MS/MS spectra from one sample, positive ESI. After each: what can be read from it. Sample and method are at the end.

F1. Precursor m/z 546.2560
mz:178.2281 int:7,
mz:197.0810 int:100 C10H13O4+,
mz:203.0702 int:13 C12H11O3+,
mz:209.0808 int:4 C11H13O4+,
mz:231.0652 int:4,
mz:237.1124 int:12 C13H17O4+,
mz:331.7535 int:4,
mz:335.1857 int:69 C19H27O5+,
mz:353.1025 int:13,
mz:353.1948 int:6,
mz:370.1993 int:5,
mz:371.1121 int:18,
mz:417.2498 int:5 C21H37O8+ (loss of C4H3NO4),
mz:519.5781 int:4
Best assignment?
Ion C25H40NO12+, likely [M+NH4]+ of C25H36O12; structure open. Energy setting: 15.

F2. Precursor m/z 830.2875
mz:178.2282 int:6,
mz:185.0960 int:100 C13H13O+,
mz:197.0960 int:8 C14H13O+,
mz:225.0909 int:5 C15H13O2+,
mz:227.1072 int:4 C15H15O2+
Annotation?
Ion C40H48NO18+, likely [2M+NH4]+ of C20H22O9; structure open. Another ion of the same compound would help confirm this. Energy setting: 50.

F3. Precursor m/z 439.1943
mz:217.0322 int:4,
mz:245.1515 int:7 C14H22NaO2+ (loss of C6H10O7),
mz:263.1271 int:9,
mz:263.1620 int:100 C14H24NaO3+ (loss of C6H8O6),
mz:439.1946 int:22 C20H32NaO9+ precursor
Identity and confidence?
Ion C20H32NaO9+, likely [M+Na]+ of C20H32O9; structure open. Energy setting: 20.

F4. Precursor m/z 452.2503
mz:145.1227 int:7 C8H17O2+,
mz:177.1638 int:13 C13H21+,
mz:178.2266 int:10,
mz:205.1590 int:18 C14H21O+,
mz:223.1696 int:46 C14H23O2+,
mz:241.1802 int:100 C14H25O3+,
mz:259.1908 int:37 C14H27O4+ (loss of C6H11NO6),
mz:276.1272 int:8,
mz:276.1624 int:7,
mz:277.1413 int:21,
mz:317.1963 int:16 C16H29O6+ (loss of C4H9NO4),
mz:381.1904 int:11 C20H29O7+ (loss of H9NO3),
mz:399.2026 int:11 C20H31O8+ (loss of 2 H2O + NH3),
mz:452.2479 int:28 C20H38NO10+ precursor
What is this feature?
Ion C20H38NO10+, likely [M+NH4]+ of C20H34O10; structure open. Energy setting: 15.

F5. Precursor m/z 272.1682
mz:115.0577 int:16 C6H11S+ (loss of C8H15NO2),
mz:127.0213 int:20 C6H7OS+ (loss of C8H19NO),
mz:135.1169 int:9 C10H15+ (loss of C4H11NO2S),
mz:145.0319 int:29 C6H9O2S+ (loss of C8H17N),
mz:161.1326 int:7 C12H17+ (loss of C2H9NO2S),
mz:167.0872 int:6,
mz:171.0475 int:6 C8H11O2S+ (loss of C6H15N),
mz:189.0547 int:7,
mz:195.1203 int:18 C12H19S+ (loss of C2H7NO2),
mz:227.1100 int:9 C12H19O2S+ (loss of C2H7N),
mz:248.9005 int:12,
mz:254.1984 int:7,
mz:255.1413 int:100 C14H23O2S+ (loss of NH3),
mz:272.1663 int:16 C14H26NO2S+ precursor
Annotation?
Formula C14H25NO2S ([M+H]+), rings plus double bonds: 3. No structure assigned. Energy setting: 15.

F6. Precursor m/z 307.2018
mz:122.0967 int:6 C8H12N+ (loss of C9H15NO3),
mz:164.1073 int:7 C10H14NO+ (loss of C7H13NO2),
mz:182.1179 int:100 C10H16NO2+ (loss of C7H11NO),
mz:247.1810 int:23 C15H23N2O+ (loss of C2H4O2),
mz:307.2025 int:14 C17H27N2O3+ precursor
What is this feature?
Ion C17H27N2O3+, likely [M+H]+ of C17H26N2O3; structure open. Energy setting: 20.

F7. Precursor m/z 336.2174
mz:60.0808 int:6 C3H10N+,
mz:81.0700 int:5 C6H9+,
mz:85.0286 int:100 C4H5O2+,
mz:88.0393 int:11 C3H6NO2+,
mz:91.0541 int:5 C7H7+,
mz:95.0854 int:7 C7H11+,
mz:105.0698 int:10 C8H9+,
mz:119.0855 int:6 C9H11+,
mz:120.9951 int:7,
mz:133.1012 int:16 C10H13+,
mz:144.9807 int:8,
mz:147.1168 int:12 C11H15+ (loss of C8H15NO4),
mz:239.0958 int:5,
mz:295.1212 int:6
Identity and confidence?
Composition C19H30NO4+; not identified further. Likely class: Fatty Acyls. Energy setting: 40.

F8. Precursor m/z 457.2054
mz:95.0856 int:7 C7H11+,
mz:135.1170 int:6 C10H15+,
mz:147.1170 int:5 C11H15+,
mz:162.1126 int:5,
mz:185.0964 int:17 C13H13O+,
mz:186.0997 int:4,
mz:187.1479 int:5 C14H19+,
mz:263.1642 int:13 C16H23O3+ (loss of C4H11NaO7),
mz:281.1167 int:7,
mz:281.1732 int:100 C14H26NaO4+ (loss of C6H8O6),
mz:281.2094 int:20 C15H30NaO3+ (loss of C5H4O7),
mz:281.2271 int:26,
mz:299.1172 int:10,
mz:457.2079 int:16 C20H34NaO10+ precursor
Annotation?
Composition C20H34NaO10+; not identified further. Another ion of the same compound would help confirm this. Energy setting: 25.

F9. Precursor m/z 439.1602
mz:55.0544 int:30 C4H7+,
mz:83.0858 int:100 C6H11+,
mz:175.1119 int:32 C12H15O+,
mz:217.1225 int:31 C14H17O2+,
mz:235.1331 int:34 C14H19O3+,
mz:263.1281 int:70 C15H19O4+ (loss of C6H8O6),
mz:263.1621 int:67,
mz:281.1386 int:74 C15H21O5+ (loss of C6H6O5),
mz:357.1337 int:8 C20H21O6+ (loss of CH6O4),
mz:375.1441 int:13 C20H23O7+ (loss of CH2O2 + H2O),
mz:393.1548 int:9 C20H25O8+ (loss of CH2O2),
mz:403.1392 int:9 C21H23O8+ (loss of 2 H2O),
mz:421.1497 int:26 C21H25O9+ (loss of H2O),
mz:439.1599 int:41 C21H27O10+ precursor
Annotation?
Composition C21H27O10+; not identified further. Energy setting: 20.

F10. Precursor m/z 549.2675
mz:95.0853 int:3,
mz:149.0235 int:4 C8H5O3+,
mz:180.1019 int:9,
mz:199.0214 int:8 C6H8NaO6+,
mz:355.2631 int:9 C24H35O2+ (loss of C3H7NaO8),
mz:373.1951 int:6,
mz:373.2352 int:100 C21H34NaO4+ (loss of C6H8O6),
mz:391.2439 int:3,
mz:541.4830 int:3,
mz:549.2685 int:6 C27H42NaO10+ precursor
Identity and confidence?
Composition C27H42NaO10+; not identified further. Energy setting: 40.

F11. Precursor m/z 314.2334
mz:60.0811 int:17 C3H10N+,
mz:85.0288 int:87 C4H5O2+,
mz:86.0321 int:28,
mz:153.1278 int:15 C10H17O+ (loss of C7H15NO3),
mz:154.1312 int:21,
mz:187.1122 int:26,
mz:230.0900 int:4,
mz:250.9012 int:7,
mz:251.8994 int:13,
mz:255.1597 int:24 C14H23O4+ (loss of C3H9N),
mz:256.1631 int:100,
mz:269.1911 int:11,
mz:269.9103 int:9,
mz:297.1861 int:9
What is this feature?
Lipid: CAR 10:1 (C17H31NO4, [M+H]+). Energy setting: 20.

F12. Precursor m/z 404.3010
mz:60.0809 int:1,
mz:85.0285 int:1 C4H5O2+,
mz:109.1012 int:1 C8H13+,
mz:123.1169 int:1 C9H15+,
mz:179.1796 int:1 C13H23+,
mz:189.1641 int:2 C14H21+,
mz:207.1746 int:4 C14H23O+ (loss of C7H19NO5),
mz:225.1852 int:3 C14H25O2+ (loss of C7H17NO4),
mz:404.3010 int:100 C21H42NO6+ precursor
Annotation?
Precursor ion composition C21H42NO6+; no structure assigned. Energy setting: 20.

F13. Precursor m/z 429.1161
mz:185.0965 int:4 C13H13O+,
mz:199.0219 int:3 C6H8NaO6+,
mz:217.0322 int:2 C6H10NaO7+,
mz:253.0840 int:27 C14H14NaO3+ (loss of C6H8O6),
mz:253.1421 int:2,
mz:253.1781 int:8,
mz:253.1956 int:6,
mz:313.1323 int:2,
mz:347.2230 int:3,
mz:349.1053 int:2 C19H18NaO5+ (loss of CH4O4),
mz:349.2281 int:2,
mz:369.1218 int:2,
mz:411.1057 int:9 C20H20NaO8+ (loss of H2O),
mz:429.1163 int:100 C20H22NaO9+ precursor
Best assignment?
Composition C20H22NaO9+; not identified further. Possibly formed in the source. Energy setting: 20.

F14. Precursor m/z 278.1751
mz:56.9647 int:7,
mz:69.0700 int:18 C5H9+,
mz:81.0697 int:6,
mz:86.0965 int:100 C5H12N+ (loss of C11H12O3),
mz:91.0541 int:7 C7H7+ (loss of C9H17NO3),
mz:93.0699 int:5 C7H9+ (loss of C9H15NO3),
mz:107.0854 int:6 C8H11+ (loss of C8H13NO3),
mz:112.0757 int:33 C6H10NO+ (loss of C10H14O2),
mz:119.0854 int:7 C9H11+ (loss of C7H13NO3),
mz:123.0438 int:8 C7H7O2+ (loss of C9H17NO),
mz:131.0488 int:11 C9H7O+ (loss of C7H17NO2),
mz:147.0801 int:5 C10H11O+ (loss of C6H13NO2),
mz:149.0596 int:18 C9H9O2+ (loss of C7H15NO),
mz:168.1384 int:20 C10H18NO+ (loss of C6H6O2)
Best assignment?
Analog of Tetrahydropiperine (O=C(CCCCc1ccc2c(c1)OCO2)N1CCCCC1); mass difference -12.0000, -C. (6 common, 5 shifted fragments) Ion C16H24NO3+, neutral C16H23NO3. The formula is firmer than the structure. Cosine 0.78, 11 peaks. Energy setting: 40.

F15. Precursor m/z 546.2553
mz:81.0335 int:3,
mz:135.0440 int:6 C8H7O2+,
mz:149.0236 int:8 C8H5O3+,
mz:178.2250 int:4,
mz:197.0809 int:100 C10H13O4+,
mz:370.2000 int:3
Best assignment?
Ion C25H40NO12+, likely [M+NH4]+ of C25H36O12; structure open. Energy setting: 40.

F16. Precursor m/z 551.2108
mz:104.0640 int:4,
mz:239.0607 int:4,
mz:310.6771 int:4,
mz:313.7030 int:4,
mz:357.1748 int:6,
mz:375.1478 int:5,
mz:375.1801 int:100 C21H27O6+ (loss of C4H9NaO6),
mz:375.2146 int:21 C20H32NaO5+ (loss of C5H4O7),
mz:375.2517 int:13,
mz:376.0361 int:4,
mz:393.1968 int:4,
mz:417.1963 int:10,
mz:431.1753 int:12,
mz:551.2126 int:24 C25H36NaO12+ precursor
What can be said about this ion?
Ion C25H36NaO12+, likely [M+Na]+ of C25H36O12; structure open. Another ion of the same compound would help confirm this. Energy setting: 25.

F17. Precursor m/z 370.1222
mz:210.0375 int:3 C13H8NS+ (loss of C6H12N2O3),
mz:221.1076 int:13 C15H13N2+ (loss of C4H7NO3S),
mz:227.0640 int:20 C13H11N2S+ (loss of C6H9NO3),
mz:233.0382 int:3 C11H9N2O2S+ (loss of C8H11NO),
mz:239.0641 int:9 C14H11N2S+ (loss of C5H9NO3),
mz:253.0797 int:6 C15H13N2S+ (loss of C4H7NO3),
mz:254.0637 int:5 C15H12NOS+ (loss of C4H8N2O2),
mz:269.0747 int:7 C15H13N2OS+ (loss of C4H7NO2),
mz:279.0954 int:3 C17H15N2S+ (loss of C2H5NO3),
mz:308.1220 int:5 C18H18N3S+ (loss of CH2O3),
mz:322.1554 int:27 C19H20N3O2+ (loss of OS),
mz:324.1170 int:4 C18H18N3OS+ (loss of CH2O2),
mz:326.0962 int:7 C17H16N3O2S+ (loss of C2H4O),
mz:370.1224 int:100 C19H20N3O3S+ precursor
Identity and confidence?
Ion C19H20N3O3S+, likely [M+H]+ of C19H19N3O3S; structure open. Likely class: Benzothiazepines. Energy setting: 20.
Possible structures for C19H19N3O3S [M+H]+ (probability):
O=C(O)C[N+]1([O-])CCN(C2=Nc3ccccc3Sc3ccccc32)CC1 (in silico), p=19%
none of these, p=81%

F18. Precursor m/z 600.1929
mz:141.0185 int:28 C6H5O4+,
mz:159.0290 int:14 C6H7O5+,
mz:185.0964 int:15 C13H13O+,
mz:231.1019 int:100 C14H15O3+,
mz:317.0510 int:5 C12H13O10+,
mz:389.1233 int:8 C20H21O8+,
mz:518.1141 int:20 C20H24NO15+ (loss of C6H10)
Identity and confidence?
Composition C26H34NO15+; not identified further. Energy setting: 20.

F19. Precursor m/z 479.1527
mz:303.1204 int:49 C15H20NaO5+ (loss of C6H8O6),
mz:479.1529 int:100 C21H28NaO11+ precursor
Identity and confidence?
Composition C21H28NaO11+; not identified further. Energy setting: 10.

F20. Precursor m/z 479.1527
mz:303.1204 int:100 C15H20NaO5+ (loss of C6H8O6),
mz:303.1565 int:32 C16H24NaO4+ (loss of C5H4O7),
mz:303.1779 int:7,
mz:380.3313 int:6,
mz:381.3345 int:10,
mz:399.3453 int:4,
mz:479.1526 int:17 C21H28NaO11+ precursor
Annotation?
Ion C21H28NaO11+, likely [M+Na]+ of C21H28O11; structure open. Energy setting: 30.

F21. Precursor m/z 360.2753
mz:60.0808 int:3 C3H10N+,
mz:85.0287 int:10 C4H5O2+,
mz:126.0222 int:7,
mz:178.2274 int:3,
mz:181.1590 int:3 C12H21O+ (loss of C7H17NO4),
mz:185.0424 int:7,
mz:203.0703 int:4,
mz:204.0740 int:6,
mz:218.0486 int:12,
mz:283.1908 int:14 C16H27O4+ (loss of C3H11NO),
mz:319.0850 int:6,
mz:337.0956 int:6,
mz:342.1746 int:3,
mz:360.2750 int:100 C19H38NO5+ precursor
Identity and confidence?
acylcarnitine; CAR 12:0;O; C19H37NO5; [M+H]+. Energy setting: 20.

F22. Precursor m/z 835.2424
mz:119.0104 int:8 C5H4NaO2+,
mz:163.0000 int:8 C6H4NaO4+,
mz:185.0962 int:88 C13H13O+,
mz:186.0993 int:7,
mz:217.0317 int:12 C6H10NaO7+,
mz:253.0841 int:13 C14H14NaO3+,
mz:271.1215 int:9,
mz:295.0944 int:11 C16H16NaO4+,
mz:319.0940 int:9 C18H16NaO4+,
mz:329.0694 int:9 C8H18NaO12+,
mz:331.0937 int:17 C19H16NaO4+,
mz:349.1051 int:18 C19H18NaO5+,
mz:411.1053 int:15 C20H20NaO8+,
mz:429.1157 int:100 C20H22NaO9+
Best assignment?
Composition C40H44NaO18+; not identified further. Energy setting: 40.

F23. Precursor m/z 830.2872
mz:69.8949 int:5,
mz:80.0104 int:5,
mz:144.1196 int:5,
mz:178.2283 int:21,
mz:180.1981 int:5,
mz:185.0956 int:7 C13H13O+,
mz:229.2146 int:6,
mz:231.1019 int:7 C14H15O3+,
mz:389.1231 int:79 C20H21O8+,
mz:424.1601 int:100 C20H26NO9+,
mz:557.2167 int:5 C33H33O8+,
mz:571.1691 int:6,
mz:807.9155 int:6,
mz:822.1425 int:6
Which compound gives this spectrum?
Ion C40H48NO18+, likely [2M+NH4]+ of C20H22O9; structure open. Another ion of the same compound would help confirm this. Energy setting: 10.

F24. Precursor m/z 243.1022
mz:85.0286 int:20 C4H5O2+ (loss of C11H10O),
mz:174.0061 int:5,
mz:183.0806 int:15 C13H11O+ (loss of C2H4O2),
mz:183.1167 int:3,
mz:184.0281 int:4,
mz:197.1323 int:3,
mz:202.0390 int:4,
mz:211.0757 int:11 C14H11O2+ (loss of CH4O),
mz:212.0835 int:3 C14H12O2+•,
mz:225.1069 int:5,
mz:225.1265 int:4,
mz:225.1629 int:3,
mz:228.0780 int:3 C14H12O3+•,
mz:243.1016 int:100 C15H15O3+ precursor
Best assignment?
Composition C15H15O3+; not identified further. Energy setting: 20.

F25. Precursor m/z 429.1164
mz:178.2283 int:1,
mz:185.0961 int:1 C13H13O+,
mz:253.0843 int:3 C14H14NaO3+ (loss of C6H8O6),
mz:253.1414 int:1,
mz:253.1781 int:2,
mz:253.1955 int:1,
mz:295.0936 int:1 C16H16NaO4+ (loss of C4H6O5),
mz:347.2223 int:1,
mz:349.1058 int:1 C19H18NaO5+ (loss of CH4O4),
mz:349.2281 int:1,
mz:369.1229 int:1,
mz:411.1059 int:6 C20H20NaO8+ (loss of H2O),
mz:411.2907 int:1,
mz:429.1164 int:100 C20H22NaO9+ precursor
Which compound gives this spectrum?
Composition C20H22NaO9+; not identified further. Possibly formed in the source. Energy setting: 15.

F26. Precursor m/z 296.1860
mz:71.0857 int:1 C5H11+,
mz:120.0810 int:1 C8H10N+ (loss of C8H16O4),
mz:138.0551 int:1 C7H8NO2+ (loss of C9H18O2),
mz:180.1021 int:14 C10H14NO2+ (loss of C6H12O2),
mz:218.1540 int:4 C14H20NO+ (loss of C2H6O3),
mz:255.0906 int:1,
mz:256.0269 int:3,
mz:273.1012 int:8,
mz:274.0376 int:3,
mz:278.1751 int:7 C16H24NO3+ (loss of H2O),
mz:278.2200 int:4,
mz:279.1830 int:2 C16H25NO3+•,
mz:291.1117 int:3,
mz:296.1860 int:100 C16H26NO4+ precursor
What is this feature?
Composition C16H26NO4+; not identified further. Energy setting: 15.

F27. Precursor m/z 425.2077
mz:185.0958 int:3,
mz:186.0996 int:3,
mz:190.0863 int:11 C11H12NO2+,
mz:231.1014 int:8 C14H15O3+ (loss of C10H14N2O2),
mz:232.1051 int:15,
mz:249.1126 int:2,
mz:249.1458 int:10 C10H21N2O5+ (loss of C14H8),
mz:249.1831 int:7,
mz:351.1703 int:75 C21H23N2O3+ (loss of C3H6O2),
mz:425.2072 int:100 C24H29N2O5+ precursor
Identity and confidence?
benazepril, CCOC(=O)C(CCc1ccccc1)NC1CCc2ccccc2N(CC(=O)O)C1=O or a close isomer (C24H28N2O5, [M+H]+). Likely class: Carboxylic acids and derivatives. Energy setting: 20.
Possible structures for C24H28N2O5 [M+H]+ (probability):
benazepril, CCOC(=O)C(CCc1ccccc1)NC1CCc2ccccc2N(CC(=O)O)C1=O, p=93%
COC(=O)CC1c2cc(OC)c(OC)cc2CCN1CC(=O)N1CCc2ccccc21, p=3%
none of these, p=4%

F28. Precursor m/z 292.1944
mz:77.0058 int:78 C2H5OS+,
mz:94.0324 int:100 C2H8NOS+ (loss of C12H22O2),
mz:246.1525 int:13 C12H24NO2S+ (loss of C2H6O),
mz:269.1067 int:3,
mz:274.1475 int:5,
mz:275.1315 int:12,
mz:292.1966 int:4 C14H30NO3S+ precursor
Identity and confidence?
C14H30NO3S+ fits the precursor and fragments; [M+H]+ of C14H29NO3S. Structure not assigned. Energy setting: 20.

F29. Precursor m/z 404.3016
mz:60.0808 int:6 C3H10N+,
mz:81.0699 int:6 C6H9+,
mz:85.0284 int:12 C4H5O2+,
mz:109.1012 int:8 C8H13+,
mz:123.1167 int:6 C9H15+,
mz:178.2280 int:10,
mz:189.1635 int:6 C14H21+,
mz:207.1743 int:9 C14H23O+ (loss of C7H19NO5),
mz:225.1847 int:7 C14H25O2+ (loss of C7H17NO4),
mz:227.1622 int:8,
mz:228.1653 int:20,
mz:229.0858 int:8,
mz:277.1411 int:6,
mz:404.2983 int:100 C21H42NO6+ precursor
What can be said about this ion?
Lipid: CAR 14:0;O2 (C21H41NO6, [M+H]+). Energy setting: 25.

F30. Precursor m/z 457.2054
mz:263.1649 int:4,
mz:281.1169 int:5,
mz:281.1730 int:100 C14H26NaO4+ (loss of C6H8O6),
mz:281.2111 int:8 C17H29O3+ (loss of C3H5NaO7),
mz:281.2273 int:8,
mz:457.2105 int:21 C20H34NaO10+ precursor
Identity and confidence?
Composition C20H34NaO10+; not identified further. Another ion of the same compound would help confirm this. Energy setting: 20.

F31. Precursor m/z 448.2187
mz:168.1023 int:18 C9H14NO2+,
mz:181.0863 int:26 C10H13O3+,
mz:181.0972 int:10,
mz:219.1384 int:34 C14H19O2+,
mz:237.1489 int:100 C14H21O3+,
mz:237.1853 int:23 C15H25O2+,
mz:255.1601 int:13 C14H23O4+ (loss of C6H11NO6),
mz:272.1286 int:15,
mz:273.1103 int:22,
mz:293.1872 int:11,
mz:294.1899 int:27,
mz:332.1033 int:16,
mz:407.1154 int:77,
mz:425.1263 int:21
What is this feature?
Ion C20H34NO10+, likely [M+NH4]+ of C20H30O10; structure open. Energy setting: 20.

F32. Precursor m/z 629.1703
mz:85.0282 int:5 C4H5O2+,
mz:158.0724 int:8,
mz:185.0958 int:100,
mz:186.0992 int:10,
mz:187.1115 int:4,
mz:231.1013 int:19,
mz:243.0690 int:8,
mz:250.0748 int:22 C10H9FN5O2+,
mz:259.0802 int:4,
mz:261.0796 int:13,
mz:287.0589 int:4,
mz:305.0694 int:22,
mz:323.0799 int:16,
mz:329.0693 int:3
Identity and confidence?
Formula C33H21FN8O5 ([M+H]+), rings plus double bonds: 27. No structure assigned. Energy setting: 50.

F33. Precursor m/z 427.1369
mz:167.0857 int:6 C13H11+,
mz:251.1045 int:100 C15H16NaO2+ (loss of C6H8O6),
mz:427.1367 int:55 C21H24NaO8+ precursor
Which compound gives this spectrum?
Ion C21H24NaO8+, likely [M+Na]+ of C21H24O8; structure open. Likely class: Organooxygen compounds. Energy setting: 20.
Possible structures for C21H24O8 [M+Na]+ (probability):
O=C(O)C1OC(OCCOC(c2ccccc2)c2ccccc2)C(O)C(O)C1O (in silico), p=15%
Bisphenol A mono-B-D-glucuronide, CC(C)(c1ccc(O)cc1)c1ccc(OC2OC(C(=O)O)C(O)C(O)C2O)cc1, p=15%
none of these, p=70%

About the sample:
Study organism: Homo sapiens
Dataset: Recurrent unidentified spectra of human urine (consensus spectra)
